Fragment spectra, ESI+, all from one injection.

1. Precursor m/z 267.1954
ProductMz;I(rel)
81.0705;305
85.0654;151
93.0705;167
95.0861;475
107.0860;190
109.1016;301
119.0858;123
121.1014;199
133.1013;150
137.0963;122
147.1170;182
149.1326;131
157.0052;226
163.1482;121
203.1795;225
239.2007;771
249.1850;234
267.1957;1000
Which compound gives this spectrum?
The ion is C16H27O3+. tR 9.3 min.
Assigned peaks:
  m/z 267.1957 precursor
  m/z 249.1850 C16H25O2+ loss of H2O
  m/z 239.2007 C15H27O2+ loss of CO
  m/z 203.1795 C15H23+ loss of CH2O2 + H2O
  m/z 163.1482 C12H19+ loss of C4H8O3
  m/z 149.1326 C11H17+ loss of C5H10O3
  m/z 147.1170 C11H15+ loss of C5H12O3
  m/z 137.0963 C9H13O+ loss of C7H14O2
  m/z 121.1014 C9H13+ loss of C7H14O3
  m/z 119.0858 C9H11+ loss of C7H16O3
  m/z 109.1016 C8H13+ loss of C8H14O3
  m/z 107.0860 C8H11+ loss of C8H16O3
  m/z 95.0861 C7H11+ loss of C9H16O3
  m/z 93.0705 C7H9+ loss of C9H18O3
  m/z 85.0654 C5H9O+ loss of C11H18O2
  m/z 81.0705 C6H9+ loss of C10H18O3

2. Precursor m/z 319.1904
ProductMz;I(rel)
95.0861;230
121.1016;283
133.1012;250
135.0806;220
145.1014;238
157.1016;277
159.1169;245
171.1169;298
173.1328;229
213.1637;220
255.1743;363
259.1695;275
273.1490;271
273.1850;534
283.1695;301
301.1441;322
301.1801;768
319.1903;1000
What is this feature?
The ion is C19H27O4+. tR 9.1 min.
Assigned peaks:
  m/z 319.1903 precursor
  m/z 301.1801 C19H25O3+ loss of H2O
  m/z 283.1695 C19H23O2+ loss of 2 H2O
  m/z 273.1850 C18H25O2+ loss of CH2O2
  m/z 273.1490 C17H21O3+ loss of C2H6O
  m/z 259.1695 C17H23O2+ loss of C2H4O2
  m/z 255.1743 C18H23O+ loss of CH2O2 + H2O
  m/z 213.1637 C16H21+ loss of C3H6O4
  m/z 173.1328 C13H17+ loss of C6H10O4
  m/z 171.1169 C13H15+ loss of C6H12O4
  m/z 135.0806 C9H11O+ loss of C10H16O3
  m/z 121.1016 C9H13+ loss of C10H14O4
  m/z 95.0861 C7H11+

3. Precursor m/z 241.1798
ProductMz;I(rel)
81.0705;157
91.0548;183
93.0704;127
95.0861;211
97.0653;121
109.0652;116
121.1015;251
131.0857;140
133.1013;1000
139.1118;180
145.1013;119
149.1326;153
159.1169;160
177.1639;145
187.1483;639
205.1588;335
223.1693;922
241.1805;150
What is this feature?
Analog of FA 18:2;O; mass difference -56.0626, -C4H8. (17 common, 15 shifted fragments) So [M+H]+ of C14H24O3. The scaffold is a hypothesis. tR 9.2 min.
Assigned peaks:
  m/z 241.1805 precursor
  m/z 223.1693 C14H23O2+ loss of H2O
  m/z 205.1588 C14H21O+ loss of 2 H2O
  m/z 187.1483 C14H19+ loss of 3 H2O
  m/z 177.1639 C13H21+ loss of CH2O2 + H2O
  m/z 149.1326 C11H17+ loss of C3H8O3
  m/z 139.1118 C9H15O+ loss of C5H10O2
  m/z 131.0857 C10H11+ loss of C4H14O3
  m/z 121.1015 C9H13+ loss of C5H12O3
  m/z 109.0652 C7H9O+ loss of C7H16O2
  m/z 97.0653 C6H9O+ loss of C8H16O2
  m/z 95.0861 C7H11+ loss of C7H14O3
  m/z 93.0704 C7H9+ loss of C7H16O3
  m/z 91.0548 C7H7+ loss of C7H18O3
  m/z 81.0705 C6H9+ loss of C8H16O3

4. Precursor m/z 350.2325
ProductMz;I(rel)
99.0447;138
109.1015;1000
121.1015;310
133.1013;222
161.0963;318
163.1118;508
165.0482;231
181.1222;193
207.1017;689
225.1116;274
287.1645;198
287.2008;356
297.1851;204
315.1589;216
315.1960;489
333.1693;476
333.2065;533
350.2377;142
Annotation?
Likely formula C20H28O4 ([M+NH4]+, ion C20H32NO4+). tR 9.2 min.
Assigned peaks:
  m/z 350.2377 precursor
  m/z 333.2065 C20H29O4+ loss of NH3
  m/z 315.1960 C20H27O3+ loss of H2O + NH3
  m/z 297.1851 C20H25O2+ loss of 2 H2O + NH3
  m/z 287.2008 C19H27O2+ loss of CH5NO2
  m/z 287.1645 C18H23O3+ loss of C2H9NO
  m/z 207.1017 C12H15O3+ loss of C8H17NO
  m/z 181.1222 C11H17O2+ loss of C9H15NO2
  m/z 163.1118 C11H15O+ loss of C9H17NO3
  m/z 161.0963 C11H13O+ loss of C9H19NO3
  m/z 121.1015 C9H13+
  m/z 109.1015 C8H13+
  m/z 99.0447 C5H7O2+

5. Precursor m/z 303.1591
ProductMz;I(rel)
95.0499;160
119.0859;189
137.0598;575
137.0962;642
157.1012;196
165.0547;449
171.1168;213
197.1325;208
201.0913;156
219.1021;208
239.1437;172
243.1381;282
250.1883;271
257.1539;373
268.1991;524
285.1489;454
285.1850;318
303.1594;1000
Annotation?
The ion is C18H23O4+. tR 9.1 min.
Assigned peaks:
  m/z 303.1594 precursor
  m/z 285.1489 C18H21O3+ loss of H2O
  m/z 257.1539 C17H21O2+ loss of CH2O2
  m/z 243.1381 C16H19O2+ loss of C2H4O2
  m/z 239.1437 C17H19O+ loss of CH2O2 + H2O
  m/z 219.1021 C13H15O3+ loss of C5H8O
  m/z 201.0913 C13H13O2+ loss of C5H10O2
  m/z 197.1325 C15H17+ loss of C3H6O4
  m/z 171.1168 C13H15+ loss of C5H8O4
  m/z 165.0547 C9H9O3+ loss of C9H14O
  m/z 137.0962 C9H13O+ loss of C9H10O3
  m/z 137.0598 C8H9O2+ loss of C10H14O2
  m/z 119.0859 C9H11+ loss of C9H12O4
  m/z 95.0499 C6H7O+

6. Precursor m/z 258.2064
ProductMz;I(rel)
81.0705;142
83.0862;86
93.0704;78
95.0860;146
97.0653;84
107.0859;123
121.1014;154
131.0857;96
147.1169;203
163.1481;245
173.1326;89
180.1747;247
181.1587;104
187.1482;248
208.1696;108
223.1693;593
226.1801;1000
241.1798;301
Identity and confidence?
The ion is C14H28NO3+. tR 9.1 min.
Assigned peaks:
  m/z 241.1798 C14H25O3+ loss of NH3
  m/z 226.1801 C13H24NO2+ loss of CH4O
  m/z 223.1693 C14H23O2+ loss of H2O + NH3
  m/z 208.1696 C13H22NO+ loss of CH6O2
  m/z 187.1482 C14H19+ loss of H9NO3
  m/z 181.1587 C12H21O+ loss of C2H7NO2
  m/z 180.1747 C12H22N+ loss of C2H6O3
  m/z 173.1326 C13H17+ loss of CH11NO3
  m/z 163.1481 C12H19+ loss of C2H9NO3
  m/z 147.1169 C11H15+ loss of C3H13NO3
  m/z 131.0857 C10H11+ loss of C4H17NO3
  m/z 121.1014 C9H13+ loss of C5H15NO3
  m/z 107.0859 C8H11+ loss of C6H17NO3
  m/z 97.0653 C6H9O+ loss of C8H19NO2
  m/z 95.0860 C7H11+ loss of C7H17NO3
  m/z 93.0704 C7H9+ loss of C7H19NO3
  m/z 83.0862 C6H11+ loss of C8H17NO3
  m/z 81.0705 C6H9+ loss of C8H19NO3

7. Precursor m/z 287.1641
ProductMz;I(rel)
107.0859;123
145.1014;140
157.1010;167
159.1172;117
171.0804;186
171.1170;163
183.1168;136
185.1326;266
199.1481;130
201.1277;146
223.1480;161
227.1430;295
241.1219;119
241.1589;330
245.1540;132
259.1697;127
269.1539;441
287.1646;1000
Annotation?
The ion is C18H23O3+. tR 9.0 min.
Assigned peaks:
  m/z 287.1646 precursor
  m/z 269.1539 C18H21O2+ loss of H2O
  m/z 259.1697 C17H23O2+ loss of CO
  m/z 245.1540 C16H21O2+ loss of C2H2O
  m/z 241.1589 C17H21O+ loss of CH2O2
  m/z 227.1430 C16H19O+ loss of C2H4O2
  m/z 223.1480 C17H19+ loss of CH2O2 + H2O
  m/z 201.1277 C14H17O+ loss of C4H6O2
  m/z 199.1481 C15H19+ loss of C3H4O3
  m/z 185.1326 C14H17+ loss of C4H6O3
  m/z 183.1168 C14H15+ loss of C4H8O3
  m/z 171.1170 C13H15+ loss of C5H8O3
  m/z 171.0804 C12H11O+ loss of C6H12O2
  m/z 107.0859 C8H11+ loss of C10H12O3

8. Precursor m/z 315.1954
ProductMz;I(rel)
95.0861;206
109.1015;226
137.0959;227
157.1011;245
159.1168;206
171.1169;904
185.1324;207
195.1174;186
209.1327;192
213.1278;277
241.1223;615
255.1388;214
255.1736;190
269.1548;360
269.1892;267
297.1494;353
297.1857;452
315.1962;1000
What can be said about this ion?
The ion is C20H27O3+. tR 9.3 min.
Assigned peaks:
  m/z 315.1962 precursor
  m/z 297.1857 C20H25O2+ loss of H2O
  m/z 269.1548 C18H21O2+ loss of C2H6O
  m/z 255.1388 C17H19O2+ loss of C3H8O
  m/z 241.1223 C16H17O2+ loss of C4H10O
  m/z 213.1278 C15H17O+ loss of C5H10O2
  m/z 209.1327 C16H17+ loss of C4H10O3
  m/z 195.1174 C15H15+ loss of C5H12O3
  m/z 185.1324 C14H17+ loss of C6H10O3
  m/z 171.1169 C13H15+ loss of C7H12O3
  m/z 137.0959 C9H13O+ loss of C11H14O2
  m/z 109.1015 C8H13+
  m/z 95.0861 C7H11+

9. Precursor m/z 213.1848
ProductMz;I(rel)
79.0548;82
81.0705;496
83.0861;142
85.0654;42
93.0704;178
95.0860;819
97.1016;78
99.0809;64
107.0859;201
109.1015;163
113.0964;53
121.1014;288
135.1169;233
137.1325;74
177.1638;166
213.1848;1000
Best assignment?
Likely formula C13H24O2 ([M+H]+, ion C13H25O2+). tR 9.5 min.
Assigned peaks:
  m/z 213.1848 precursor
  m/z 177.1638 C13H21+ loss of 2 H2O
  m/z 137.1325 C10H17+ loss of C3H8O2
  m/z 135.1169 C10H15+ loss of C3H10O2
  m/z 113.0964 C7H13O+ loss of C6H12O
  m/z 109.1015 C8H13+ loss of C5H12O2
  m/z 107.0859 C8H11+ loss of C5H14O2
  m/z 99.0809 C6H11O+ loss of C7H14O
  m/z 97.1016 C7H13+ loss of C6H12O2
  m/z 95.0860 C7H11+ loss of C6H14O2
  m/z 93.0704 C7H9+ loss of C6H16O2
  m/z 85.0654 C5H9O+ loss of C8H16O
  m/z 83.0861 C6H11+ loss of C7H14O2
  m/z 81.0705 C6H9+ loss of C7H16O2
  m/z 79.0548 C6H7+ loss of C7H18O2

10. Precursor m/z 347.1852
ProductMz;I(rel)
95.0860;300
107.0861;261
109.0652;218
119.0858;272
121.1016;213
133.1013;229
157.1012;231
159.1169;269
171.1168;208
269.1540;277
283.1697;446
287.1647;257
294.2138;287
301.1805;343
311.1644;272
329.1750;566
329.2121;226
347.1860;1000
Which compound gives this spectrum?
The ion is C20H27O5+. tR 9.2 min.
Assigned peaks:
  m/z 347.1860 precursor
  m/z 329.1750 C20H25O4+ loss of H2O
  m/z 311.1644 C20H23O3+ loss of 2 H2O
  m/z 301.1805 C19H25O3+ loss of CH2O2
  m/z 287.1647 C18H23O3+ loss of C2H4O2
  m/z 283.1697 C19H23O2+ loss of CH2O2 + H2O
  m/z 269.1540 C18H21O2+ loss of C2H6O3
  m/z 171.1168 C13H15+ loss of C7H12O5
  m/z 121.1016 C9H13+
  m/z 119.0858 C9H11+
  m/z 109.0652 C7H9O+
  m/z 107.0861 C8H11+
  m/z 95.0860 C7H11+

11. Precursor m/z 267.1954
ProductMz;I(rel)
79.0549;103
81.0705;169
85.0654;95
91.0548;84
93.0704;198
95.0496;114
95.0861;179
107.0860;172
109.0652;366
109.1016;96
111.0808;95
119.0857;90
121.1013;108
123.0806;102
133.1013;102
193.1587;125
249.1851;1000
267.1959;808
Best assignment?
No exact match. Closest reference: FA 18:2;O3 ([M+H-2H2O]+ 293.2111), shifted by -26.0157 (-C2H2). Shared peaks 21, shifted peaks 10. That gives C16H27O3+. Treat the relationship as a lead only. tR 9.2 min.
Assigned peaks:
  m/z 267.1959 precursor
  m/z 249.1851 C16H25O2+ loss of H2O
  m/z 123.0806 C8H11O+ loss of C8H16O2
  m/z 121.1013 C9H13+ loss of C7H14O3
  m/z 119.0857 C9H11+ loss of C7H16O3
  m/z 111.0808 C7H11O+ loss of C9H16O2
  m/z 109.1016 C8H13+ loss of C8H14O3
  m/z 109.0652 C7H9O+ loss of C9H18O2
  m/z 107.0860 C8H11+ loss of C8H16O3
  m/z 95.0861 C7H11+ loss of C9H16O3
  m/z 95.0496 C6H7O+ loss of C10H20O2
  m/z 93.0704 C7H9+ loss of C9H18O3
  m/z 91.0548 C7H7+ loss of C9H20O3
  m/z 81.0705 C6H9+ loss of C10H18O3
  m/z 79.0549 C6H7+ loss of C10H20O3

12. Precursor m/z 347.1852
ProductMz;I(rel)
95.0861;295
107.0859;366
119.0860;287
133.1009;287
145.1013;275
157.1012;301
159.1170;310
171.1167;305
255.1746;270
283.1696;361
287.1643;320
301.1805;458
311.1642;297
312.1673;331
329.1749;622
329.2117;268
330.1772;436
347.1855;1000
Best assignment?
The ion is C20H27O5+. tR 9.4 min.
Assigned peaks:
  m/z 347.1855 precursor
  m/z 329.1749 C20H25O4+ loss of H2O
  m/z 301.1805 C19H25O3+ loss of CH2O2
  m/z 287.1643 C18H23O3+ loss of C2H4O2
  m/z 283.1696 C19H23O2+ loss of CH2O2 + H2O
  m/z 255.1746 C18H23O+ loss of C2H4O4
  m/z 171.1167 C13H15+ loss of C7H12O5
  m/z 119.0860 C9H11+
  m/z 107.0859 C8H11+
  m/z 95.0861 C7H11+

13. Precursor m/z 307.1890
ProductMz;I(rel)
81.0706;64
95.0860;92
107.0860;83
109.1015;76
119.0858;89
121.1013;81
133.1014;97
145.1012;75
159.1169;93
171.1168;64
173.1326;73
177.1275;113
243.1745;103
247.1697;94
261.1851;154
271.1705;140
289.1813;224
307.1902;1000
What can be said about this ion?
The ion is C18H27O4+. tR 9.3 min.
Assigned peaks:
  m/z 307.1902 precursor
  m/z 289.1813 C18H25O3+ loss of H2O
  m/z 271.1705 C18H23O2+ loss of 2 H2O
  m/z 261.1851 C17H25O2+ loss of CH2O2
  m/z 247.1697 C16H23O2+ loss of C2H4O2
  m/z 243.1745 C17H23O+ loss of CH2O2 + H2O
  m/z 177.1275 C12H17O+ loss of C6H10O3
  m/z 173.1326 C13H17+ loss of C5H10O4
  m/z 171.1168 C13H15+ loss of C5H12O4
  m/z 121.1013 C9H13+ loss of C9H14O4
  m/z 119.0858 C9H11+ loss of C9H16O4
  m/z 109.1015 C8H13+ loss of C10H14O4
  m/z 107.0860 C8H11+
  m/z 95.0860 C7H11+
  m/z 81.0706 C6H9+

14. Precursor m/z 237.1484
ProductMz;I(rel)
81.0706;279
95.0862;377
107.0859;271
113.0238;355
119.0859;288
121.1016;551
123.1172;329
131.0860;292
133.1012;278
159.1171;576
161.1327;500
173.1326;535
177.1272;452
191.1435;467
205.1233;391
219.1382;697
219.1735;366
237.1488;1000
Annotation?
The ion is C14H21O3+. tR 9.5 min.
Assigned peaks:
  m/z 237.1488 precursor
  m/z 219.1382 C14H19O2+ loss of H2O
  m/z 205.1233 C13H17O2+ loss of CH4O
  m/z 191.1435 C13H19O+ loss of CH2O2
  m/z 177.1272 C12H17O+ loss of C2H4O2
  m/z 173.1326 C13H17+ loss of CH2O2 + H2O
  m/z 161.1327 C12H17+ loss of C2H4O3
  m/z 131.0860 C10H11+ loss of C4H10O3
  m/z 123.1172 C9H15+ loss of C5H6O3
  m/z 121.1016 C9H13+ loss of C5H8O3
  m/z 119.0859 C9H11+ loss of C5H10O3
  m/z 113.0238 C5H5O3+ loss of C9H16
  m/z 107.0859 C8H11+ loss of C6H10O3
  m/z 95.0862 C7H11+ loss of C7H10O3
  m/z 81.0706 C6H9+ loss of C8H12O3

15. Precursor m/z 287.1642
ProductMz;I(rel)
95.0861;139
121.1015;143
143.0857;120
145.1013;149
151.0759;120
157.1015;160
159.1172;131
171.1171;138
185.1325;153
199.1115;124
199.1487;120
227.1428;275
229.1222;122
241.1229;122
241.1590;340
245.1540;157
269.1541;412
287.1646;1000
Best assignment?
The ion is C18H23O3+. tR 9.3 min.
Assigned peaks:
  m/z 287.1646 precursor
  m/z 269.1541 C18H21O2+ loss of H2O
  m/z 245.1540 C16H21O2+ loss of C2H2O
  m/z 241.1590 C17H21O+ loss of CH2O2
  m/z 241.1229 C16H17O2+ loss of C2H6O
  m/z 229.1222 C15H17O2+ loss of C3H6O
  m/z 199.1487 C15H19+ loss of C3H4O3
  m/z 199.1115 C14H15O+ loss of C4H8O2
  m/z 185.1325 C14H17+ loss of C4H6O3
  m/z 171.1171 C13H15+ loss of C5H8O3
  m/z 151.0759 C9H11O2+ loss of C9H12O
  m/z 143.0857 C11H11+ loss of C7H12O3
  m/z 121.1015 C9H13+ loss of C9H10O3
  m/z 95.0861 C7H11+ loss of C11H12O3

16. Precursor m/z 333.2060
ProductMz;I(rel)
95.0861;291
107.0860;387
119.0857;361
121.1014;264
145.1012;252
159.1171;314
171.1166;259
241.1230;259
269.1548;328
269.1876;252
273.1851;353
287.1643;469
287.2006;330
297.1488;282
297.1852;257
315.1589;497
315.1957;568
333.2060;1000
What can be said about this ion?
The ion is C20H29O4+. tR 9.1 min.
Assigned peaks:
  m/z 333.2060 precursor
  m/z 315.1957 C20H27O3+ loss of H2O
  m/z 297.1852 C20H25O2+ loss of 2 H2O
  m/z 287.2006 C19H27O2+ loss of CH2O2
  m/z 287.1643 C18H23O3+ loss of C2H6O
  m/z 273.1851 C18H25O2+ loss of C2H4O2
  m/z 269.1548 C18H21O2+ loss of C2H8O2
  m/z 171.1166 C13H15+ loss of C7H14O4
  m/z 121.1014 C9H13+
  m/z 119.0857 C9H11+
  m/z 107.0860 C8H11+
  m/z 95.0861 C7H11+

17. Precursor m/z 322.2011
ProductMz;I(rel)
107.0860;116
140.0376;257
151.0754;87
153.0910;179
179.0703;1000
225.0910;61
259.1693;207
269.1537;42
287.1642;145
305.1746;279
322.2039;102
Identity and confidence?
Likely formula C18H24O4 ([M+NH4]+, ion C18H28NO4+). tR 9.0 min.
Assigned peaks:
  m/z 322.2039 precursor
  m/z 269.1537 C18H21O2+ loss of 2 H2O + NH3
  m/z 259.1693 C17H23O2+ loss of CH5NO2
  m/z 179.0703 C10H11O3+ loss of C8H17NO
  m/z 153.0910 C9H13O2+ loss of C9H15NO2
  m/z 151.0754 C9H11O2+ loss of C9H17NO2
  m/z 107.0860 C8H11+

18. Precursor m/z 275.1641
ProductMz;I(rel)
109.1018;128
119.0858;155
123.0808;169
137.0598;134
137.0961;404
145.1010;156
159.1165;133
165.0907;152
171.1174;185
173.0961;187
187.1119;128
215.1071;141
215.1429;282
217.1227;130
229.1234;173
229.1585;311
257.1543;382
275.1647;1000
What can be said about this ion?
The ion is C17H23O3+. tR 9.1 min.
Assigned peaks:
  m/z 275.1647 precursor
  m/z 257.1543 C17H21O2+ loss of H2O
  m/z 229.1234 C15H17O2+ loss of C2H6O
  m/z 217.1227 C14H17O2+ loss of C3H6O
  m/z 215.1429 C15H19O+ loss of C2H4O2
  m/z 215.1071 C14H15O2+ loss of C3H8O
  m/z 187.1119 C13H15O+ loss of C4H8O2
  m/z 173.0961 C12H13O+ loss of C5H10O2
  m/z 171.1174 C13H15+ loss of C4H8O3
  m/z 165.0907 C10H13O2+ loss of C7H10O
  m/z 137.0961 C9H13O+ loss of C8H10O2
  m/z 137.0598 C8H9O2+ loss of C9H14O
  m/z 123.0808 C8H11O+ loss of C9H12O2
  m/z 119.0858 C9H11+ loss of C8H12O3
  m/z 109.1018 C8H13+ loss of C9H10O3

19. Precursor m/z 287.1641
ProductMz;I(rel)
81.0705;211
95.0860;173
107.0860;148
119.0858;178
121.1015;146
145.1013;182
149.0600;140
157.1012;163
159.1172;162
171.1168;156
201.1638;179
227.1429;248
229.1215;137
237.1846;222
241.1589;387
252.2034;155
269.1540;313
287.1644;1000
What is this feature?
The ion is C18H23O3+. tR 9.1 min.
Assigned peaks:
  m/z 287.1644 precursor
  m/z 269.1540 C18H21O2+ loss of H2O
  m/z 241.1589 C17H21O+ loss of CH2O2
  m/z 227.1429 C16H19O+ loss of C2H4O2
  m/z 201.1638 C15H21+ loss of C3H2O3
  m/z 171.1168 C13H15+ loss of C5H8O3
  m/z 149.0600 C9H9O2+ loss of C9H14O
  m/z 121.1015 C9H13+ loss of C9H10O3
  m/z 119.0858 C9H11+ loss of C9H12O3
  m/z 107.0860 C8H11+ loss of C10H12O3
  m/z 95.0860 C7H11+ loss of C11H12O3
  m/z 81.0705 C6H9+

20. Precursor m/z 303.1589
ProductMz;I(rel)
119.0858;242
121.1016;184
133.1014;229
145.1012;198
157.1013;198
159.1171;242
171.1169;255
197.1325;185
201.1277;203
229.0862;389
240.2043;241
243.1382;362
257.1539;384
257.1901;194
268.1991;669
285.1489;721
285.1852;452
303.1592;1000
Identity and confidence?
The ion is C18H23O4+. tR 9.4 min.
Assigned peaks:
  m/z 303.1592 precursor
  m/z 285.1489 C18H21O3+ loss of H2O
  m/z 257.1539 C17H21O2+ loss of CH2O2
  m/z 243.1382 C16H19O2+ loss of C2H4O2
  m/z 229.0862 C14H13O3+ loss of C4H10O
  m/z 201.1277 C14H17O+ loss of C4H6O3
  m/z 197.1325 C15H17+ loss of C3H6O4
  m/z 171.1169 C13H15+ loss of C5H8O4
  m/z 121.1016 C9H13+ loss of C9H10O4
  m/z 119.0858 C9H11+ loss of C9H12O4

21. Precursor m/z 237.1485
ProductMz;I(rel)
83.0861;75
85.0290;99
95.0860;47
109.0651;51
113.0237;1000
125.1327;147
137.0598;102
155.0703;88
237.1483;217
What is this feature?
The ion is C14H21O3+. tR 9.3 min.
Assigned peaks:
  m/z 237.1483 precursor
  m/z 155.0703 C8H11O3+ loss of C6H10
  m/z 137.0598 C8H9O2+ loss of C6H12O
  m/z 125.1327 C9H17+ loss of C5H4O3
  m/z 113.0237 C5H5O3+ loss of C9H16
  m/z 109.0651 C7H9O+ loss of C7H12O2
  m/z 95.0860 C7H11+ loss of C7H10O3
  m/z 85.0290 C4H5O2+ loss of C10H16O
  m/z 83.0861 C6H11+ loss of C8H10O3

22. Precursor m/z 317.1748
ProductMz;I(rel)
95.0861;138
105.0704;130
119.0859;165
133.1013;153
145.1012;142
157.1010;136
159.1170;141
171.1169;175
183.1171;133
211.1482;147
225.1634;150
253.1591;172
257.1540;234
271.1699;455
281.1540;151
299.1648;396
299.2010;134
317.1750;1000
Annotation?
The ion is C19H25O4+. tR 9.2 min.
Assigned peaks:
  m/z 317.1750 precursor
  m/z 299.1648 C19H23O3+ loss of H2O
  m/z 281.1540 C19H21O2+ loss of 2 H2O
  m/z 271.1699 C18H23O2+ loss of CH2O2
  m/z 257.1540 C17H21O2+ loss of C2H4O2
  m/z 253.1591 C18H21O+ loss of CH2O2 + H2O
  m/z 211.1482 C16H19+ loss of C3H6O4
  m/z 183.1171 C14H15+ loss of C5H10O4
  m/z 171.1169 C13H15+ loss of C6H10O4
  m/z 119.0859 C9H11+ loss of C10H14O4
  m/z 105.0704 C8H9+
  m/z 95.0861 C7H11+

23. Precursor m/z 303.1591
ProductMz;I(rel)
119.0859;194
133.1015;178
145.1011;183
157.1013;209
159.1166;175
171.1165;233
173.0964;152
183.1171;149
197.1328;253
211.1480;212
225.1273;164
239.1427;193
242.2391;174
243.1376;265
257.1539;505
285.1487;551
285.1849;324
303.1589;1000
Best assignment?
The ion is C18H23O4+. tR 9.0 min.
Assigned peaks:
  m/z 303.1589 precursor
  m/z 285.1487 C18H21O3+ loss of H2O
  m/z 257.1539 C17H21O2+ loss of CH2O2
  m/z 225.1273 C16H17O+ loss of C2H6O3
  m/z 211.1480 C16H19+ loss of C2H4O4
  m/z 197.1328 C15H17+ loss of C3H6O4
  m/z 183.1171 C14H15+ loss of C4H8O4
  m/z 173.0964 C12H13O+ loss of C6H10O3
  m/z 171.1165 C13H15+ loss of C5H8O4
  m/z 119.0859 C9H11+ loss of C9H12O4

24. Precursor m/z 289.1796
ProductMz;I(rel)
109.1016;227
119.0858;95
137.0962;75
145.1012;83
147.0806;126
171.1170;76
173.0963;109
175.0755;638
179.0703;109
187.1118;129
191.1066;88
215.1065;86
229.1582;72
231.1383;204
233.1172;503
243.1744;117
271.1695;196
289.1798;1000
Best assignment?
The ion is C18H25O3+. tR 9.5 min.
Ranked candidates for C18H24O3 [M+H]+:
  CC(=O)C=CC=C(C)C=CC1=C(C)C(=O)C(O)CC1(C)C 0.11
  not listed 0.89
Assigned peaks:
  m/z 289.1798 precursor
  m/z 271.1695 C18H23O2+ loss of H2O
  m/z 243.1744 C17H23O+ loss of CH2O2
  m/z 233.1172 C14H17O3+ loss of C4H8
  m/z 231.1383 C15H19O2+ loss of C3H6O
  m/z 215.1065 C14H15O2+ loss of C4H10O
  m/z 191.1066 C12H15O2+ loss of C6H10O
  m/z 187.1118 C13H15O+ loss of C5H10O2
  m/z 179.0703 C10H11O3+ loss of C8H14
  m/z 175.0755 C11H11O2+ loss of C7H14O
  m/z 173.0963 C12H13O+ loss of C6H12O2
  m/z 171.1170 C13H15+ loss of C5H10O3
  m/z 147.0806 C10H11O+ loss of C8H14O2
  m/z 137.0962 C9H13O+ loss of C9H12O2
  m/z 119.0858 C9H11+ loss of C9H14O3
  m/z 109.1016 C8H13+ loss of C10H12O3

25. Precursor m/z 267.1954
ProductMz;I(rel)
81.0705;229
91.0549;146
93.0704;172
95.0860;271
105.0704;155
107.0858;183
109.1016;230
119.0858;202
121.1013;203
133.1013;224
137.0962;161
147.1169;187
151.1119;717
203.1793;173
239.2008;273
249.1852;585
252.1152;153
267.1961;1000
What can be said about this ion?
Likely formula C16H26O3 ([M+H]+, ion C16H27O3+). tR 9.4 min.
Ranked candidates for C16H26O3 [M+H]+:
  9-(5-propylfuran-2-yl)nonanoic acid, CCCc1ccc(CCCCCCCCC(=O)O)o1 0.24
  5-Butyl-2-furanoctanoic acid, CCCCc1ccc(CCCCCCCC(=O)O)o1 0.13
  not listed 0.63
Assigned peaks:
  m/z 267.1961 precursor
  m/z 249.1852 C16H25O2+ loss of H2O
  m/z 239.2008 C15H27O2+ loss of CO
  m/z 203.1793 C15H23+ loss of CH2O2 + H2O
  m/z 151.1119 C10H15O+ loss of C6H12O2
  m/z 147.1169 C11H15+ loss of C5H12O3
  m/z 137.0962 C9H13O+ loss of C7H14O2
  m/z 121.1013 C9H13+ loss of C7H14O3
  m/z 119.0858 C9H11+ loss of C7H16O3
  m/z 109.1016 C8H13+ loss of C8H14O3
  m/z 107.0858 C8H11+ loss of C8H16O3
  m/z 105.0704 C8H9+ loss of C8H18O3
  m/z 95.0860 C7H11+ loss of C9H16O3
  m/z 93.0704 C7H9+ loss of C9H18O3
  m/z 91.0549 C7H7+ loss of C9H20O3
  m/z 81.0705 C6H9+ loss of C10H18O3

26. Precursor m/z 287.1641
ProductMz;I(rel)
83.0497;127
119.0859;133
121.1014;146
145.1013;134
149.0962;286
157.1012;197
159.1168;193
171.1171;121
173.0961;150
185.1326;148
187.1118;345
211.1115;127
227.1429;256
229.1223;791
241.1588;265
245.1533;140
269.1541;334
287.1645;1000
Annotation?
The ion is C18H23O3+. tR 9.4 min.
Assigned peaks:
  m/z 287.1645 precursor
  m/z 269.1541 C18H21O2+ loss of H2O
  m/z 241.1588 C17H21O+ loss of CH2O2
  m/z 229.1223 C15H17O2+ loss of C3H6O
  m/z 227.1429 C16H19O+ loss of C2H4O2
  m/z 187.1118 C13H15O+ loss of C5H8O2
  m/z 185.1326 C14H17+ loss of C4H6O3
  m/z 173.0961 C12H13O+ loss of C6H10O2
  m/z 171.1171 C13H15+ loss of C5H8O3
  m/z 149.0962 C10H13O+ loss of C8H10O2
  m/z 121.1014 C9H13+ loss of C9H10O3
  m/z 119.0859 C9H11+ loss of C9H12O3
  m/z 83.0497 C5H7O+

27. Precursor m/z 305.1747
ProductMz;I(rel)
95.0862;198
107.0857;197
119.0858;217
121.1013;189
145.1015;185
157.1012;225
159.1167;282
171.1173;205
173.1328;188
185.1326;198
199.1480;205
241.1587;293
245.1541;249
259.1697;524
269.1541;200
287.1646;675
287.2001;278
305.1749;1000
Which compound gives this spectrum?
The ion is C18H25O4+. tR 9.2 min.
Assigned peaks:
  m/z 305.1749 precursor
  m/z 287.1646 C18H23O3+ loss of H2O
  m/z 269.1541 C18H21O2+ loss of 2 H2O
  m/z 259.1697 C17H23O2+ loss of CH2O2
  m/z 245.1541 C16H21O2+ loss of C2H4O2
  m/z 241.1587 C17H21O+ loss of CH2O2 + H2O
  m/z 199.1480 C15H19+ loss of C3H6O4
  m/z 185.1326 C14H17+ loss of C4H8O4
  m/z 173.1328 C13H17+ loss of C5H8O4
  m/z 171.1173 C13H15+ loss of C5H10O4
  m/z 121.1013 C9H13+ loss of C9H12O4
  m/z 119.0858 C9H11+ loss of C9H14O4
  m/z 107.0857 C8H11+ loss of C10H14O4
  m/z 95.0862 C7H11+

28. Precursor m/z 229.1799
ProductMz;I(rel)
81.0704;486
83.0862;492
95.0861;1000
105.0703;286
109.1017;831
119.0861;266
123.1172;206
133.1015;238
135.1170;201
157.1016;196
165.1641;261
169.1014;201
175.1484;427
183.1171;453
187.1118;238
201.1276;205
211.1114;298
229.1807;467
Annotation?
Likely formula C13H24O3 ([M+H]+, ion C13H25O3+). tR 9.1 min.
Ranked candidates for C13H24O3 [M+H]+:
  12-keto tridecanoic acid, CC(=O)CCCCCCCCCCC(=O)O 0.15
  not listed 0.85
Assigned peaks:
  m/z 229.1807 precursor
  m/z 175.1484 C13H19+ loss of 3 H2O
  m/z 165.1641 C12H21+ loss of CH2O2 + H2O
  m/z 135.1170 C10H15+ loss of C3H10O3
  m/z 123.1172 C9H15+ loss of C4H10O3
  m/z 119.0861 C9H11+ loss of C4H14O3
  m/z 109.1017 C8H13+ loss of C5H12O3
  m/z 105.0703 C8H9+ loss of C5H16O3
  m/z 95.0861 C7H11+ loss of C6H14O3
  m/z 83.0862 C6H11+ loss of C7H14O3
  m/z 81.0704 C6H9+ loss of C7H16O3

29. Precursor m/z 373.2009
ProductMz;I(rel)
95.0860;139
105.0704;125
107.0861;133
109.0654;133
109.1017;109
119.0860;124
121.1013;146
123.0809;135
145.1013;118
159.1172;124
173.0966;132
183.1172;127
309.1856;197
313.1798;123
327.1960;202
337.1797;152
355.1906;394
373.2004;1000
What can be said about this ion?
The ion is C22H29O5+. tR 9.3 min.
Assigned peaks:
  m/z 373.2004 precursor
  m/z 355.1906 C22H27O4+ loss of H2O
  m/z 327.1960 C21H27O3+ loss of CH2O2
  m/z 309.1856 C21H25O2+ loss of CH2O2 + H2O
  m/z 183.1172 C14H15+ loss of C8H14O5
  m/z 173.0966 C12H13O+
  m/z 123.0809 C8H11O+
  m/z 121.1013 C9H13+
  m/z 119.0860 C9H11+
  m/z 109.1017 C8H13+
  m/z 109.0654 C7H9O+
  m/z 107.0861 C8H11+
  m/z 105.0704 C8H9+
  m/z 95.0860 C7H11+

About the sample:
Source given for the study: environmental samples
Acquired on: Q Exactive
Preparation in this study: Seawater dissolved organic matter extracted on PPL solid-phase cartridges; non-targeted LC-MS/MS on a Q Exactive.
Extract: PPL solid-phase extraction
Setting: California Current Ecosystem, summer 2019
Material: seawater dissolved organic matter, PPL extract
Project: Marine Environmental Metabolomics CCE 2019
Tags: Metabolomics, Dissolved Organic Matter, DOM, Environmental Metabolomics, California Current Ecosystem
